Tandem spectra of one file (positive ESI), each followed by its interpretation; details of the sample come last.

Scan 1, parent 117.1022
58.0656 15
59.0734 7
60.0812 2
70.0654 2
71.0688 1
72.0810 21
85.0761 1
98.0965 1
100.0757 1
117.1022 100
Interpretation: Ion formula C5H13N2O+; adduct and structure open. (p = 1.00). RT = 17 s.
Peaks:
117.1022 = C5H13N2O+ precursor
100.0757 = C5H10NO+
72.0810 = C4H10N+
70.0654 = C4H8N+
60.0812 = C3H10N+
58.0656 = C3H8N+

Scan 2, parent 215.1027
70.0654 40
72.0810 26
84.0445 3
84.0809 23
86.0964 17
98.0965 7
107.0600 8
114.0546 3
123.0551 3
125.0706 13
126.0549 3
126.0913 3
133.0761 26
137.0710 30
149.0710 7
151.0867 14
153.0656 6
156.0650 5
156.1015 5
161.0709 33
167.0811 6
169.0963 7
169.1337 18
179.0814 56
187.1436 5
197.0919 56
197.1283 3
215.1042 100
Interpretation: C9H15N2O4+; most likely C9H14N2O4 as [M+H]+. No structure assigned. (p = 0.97). RT = 22 s.
Peaks:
215.1042 = C9H15N2O4+ precursor
197.0919 = C9H13N2O3+
179.0814 = C9H11N2O2+
169.0963 = C8H13N2O2+
167.0811 = C8H11N2O2+
161.0709 = C9H9N2O+
156.1015 = C8H14NO2+
156.0650 = C7H10NO3+
153.0656 = C7H9N2O2+
151.0867 = C8H11N2O+
149.0710 = C8H9N2O+
137.0710 = C7H9N2O+
133.0761 = C8H9N2+
126.0913 = C7H12NO+
126.0549 = C6H8NO2+
125.0706 = C6H9N2O+
123.0551 = C6H7N2O+
114.0546 = C5H8NO2+
107.0600 = C6H7N2+
98.0965 = C6H12N+
86.0964 = C5H12N+
84.0809 = C5H10N+
84.0445 = C4H6NO+
72.0810 = C4H10N+
70.0654 = C4H8N+

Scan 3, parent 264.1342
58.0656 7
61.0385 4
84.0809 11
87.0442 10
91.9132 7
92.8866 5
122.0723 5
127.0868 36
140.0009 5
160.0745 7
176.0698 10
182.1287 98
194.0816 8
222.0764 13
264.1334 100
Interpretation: Best ion formula, uncertain: C13H18N3O3+. This ion alone may not settle the call. (p = 0.55). RT = 36 s.
Peaks:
264.1334 = C13H18N3O3+ precursor
194.0816 = C10H12NO3+
182.1287 = C9H16N3O+
176.0698 = C10H10NO2+
127.0868 = C6H11N2O+
87.0442 = C4H7O2+
84.0809 = C5H10N+
58.0656 = C3H8N+

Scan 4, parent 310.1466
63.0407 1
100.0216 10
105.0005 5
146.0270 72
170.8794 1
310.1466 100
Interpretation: C16H24NO3S+; most likely C16H23NO3S as [M+H]+. No structure assigned. Likely class: Carboxylic acids and derivatives. (p = 0.98). RT = 116 s.
Peaks:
310.1466 = C16H24NO3S+ precursor
146.0270 = C5H8NO2S+
105.0005 = C3H5O2S+
100.0216 = C4H6NS+
Candidates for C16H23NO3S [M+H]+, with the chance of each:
CCC(C)(C)c1ccc(OCC2NC(C(=O)O)CS2)cc1 (0.16)
Cc1ccc(C(C)(C)C)c(OCC2NC(C(=O)O)CS2)c1 (0.04)
none of these (0.80)

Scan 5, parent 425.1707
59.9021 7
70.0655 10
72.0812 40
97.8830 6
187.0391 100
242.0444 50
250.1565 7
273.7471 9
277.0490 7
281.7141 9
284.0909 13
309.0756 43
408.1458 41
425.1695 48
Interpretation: Ion formula C23H25N2O6+; adduct and structure open. (p = 0.96). RT = 153 s.
Peaks:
425.1695 = C23H25N2O6+ precursor
408.1458 = C23H22NO6+
309.0756 = C18H13O5+
284.0909 = C16H14NO4+
277.0490 = C17H9O4+
242.0444 = C13H8NO4+
187.0391 = C11H7O3+
72.0812 = C4H10N+
70.0655 = C4H8N+

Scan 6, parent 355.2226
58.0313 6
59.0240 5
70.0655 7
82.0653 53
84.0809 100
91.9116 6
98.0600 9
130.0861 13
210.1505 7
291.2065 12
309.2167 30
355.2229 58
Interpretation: Best formula C18H30N2O5 as [M+H]+; not identified further. RT = 172 s.
Peaks:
355.2229 = C18H31N2O5+ precursor
309.2167 = C17H29N2O3+
291.2065 = C17H27N2O2+
130.0861 = C6H12NO2+
98.0600 = C5H8NO+
84.0809 = C5H10N+
82.0653 = C5H8N+
70.0655 = C4H8N+

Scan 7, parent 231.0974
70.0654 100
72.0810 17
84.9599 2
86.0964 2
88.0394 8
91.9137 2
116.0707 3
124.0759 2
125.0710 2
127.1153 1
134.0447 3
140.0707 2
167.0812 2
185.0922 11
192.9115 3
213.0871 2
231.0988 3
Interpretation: C9H15N2O5+; most likely C9H14N2O5 as [M+H]+. No structure assigned. Likely class: Carboxylic acids and derivatives. (p = 0.99). RT = 182 s.
Peaks:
231.0988 = C9H15N2O5+ precursor
185.0922 = C8H13N2O3+
88.0394 = C3H6NO2+
72.0810 = C4H10N+
70.0654 = C4H8N+
Candidates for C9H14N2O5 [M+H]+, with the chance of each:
H-Pro-Asp-OH, O=C(O)CC(NC(=O)C1CCCN1)C(=O)O (0.11)
Aspartyl-proline, NC(CC(=O)O)C(=O)N1CCCC1C(=O)O (0.08)
2-(2-aminopent-4-enoylamino)butanedioic acid, C=CCC(N)C(=O)NC(CC(=O)O)C(=O)O (0.07)
none of these (0.74)

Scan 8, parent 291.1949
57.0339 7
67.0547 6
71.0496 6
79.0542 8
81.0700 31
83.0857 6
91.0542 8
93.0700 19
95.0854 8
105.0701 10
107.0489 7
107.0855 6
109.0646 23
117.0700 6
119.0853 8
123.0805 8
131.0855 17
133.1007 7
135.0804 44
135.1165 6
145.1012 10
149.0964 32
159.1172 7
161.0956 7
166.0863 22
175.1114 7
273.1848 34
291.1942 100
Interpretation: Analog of FA 18:4;O; mass difference -2.0157, -H2. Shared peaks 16, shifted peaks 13. Formula C18H26O3, [M+H]+. The formula is firmer than the structure. RT = 209 s.
Peaks:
291.1942 = C18H27O3+ precursor
273.1848 = C18H25O2+
175.1114 = C12H15O+
161.0956 = C11H13O+
159.1172 = C12H15+
149.0964 = C10H13O+
145.1012 = C11H13+
135.1165 = C10H15+
135.0804 = C9H11O+
133.1007 = C10H13+
131.0855 = C10H11+
123.0805 = C8H11O+
119.0853 = C9H11+
117.0700 = C9H9+
109.0646 = C7H9O+
107.0855 = C8H11+
107.0489 = C7H7O+
105.0701 = C8H9+
95.0854 = C7H11+
93.0700 = C7H9+
91.0542 = C7H7+
83.0857 = C6H11+
81.0700 = C6H9+
79.0542 = C6H7+
71.0496 = C4H7O+
67.0547 = C5H7+

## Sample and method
Sample origin: Mus musculus
Acquired on: Q Exactive
Sample: latitude and longitude as deposited: 40.10 N, 107.25 W; time: day -1; method: C18 reverse phase, positive mode, Q Exactive; setting: chronic disruption of rhythms; treatment: heat-killed Mycobacterium vaccae immunization (vs vehicle); social defeat: SD; strain: C57BL/6N; material: feces
Study: ONR Primary - Stool
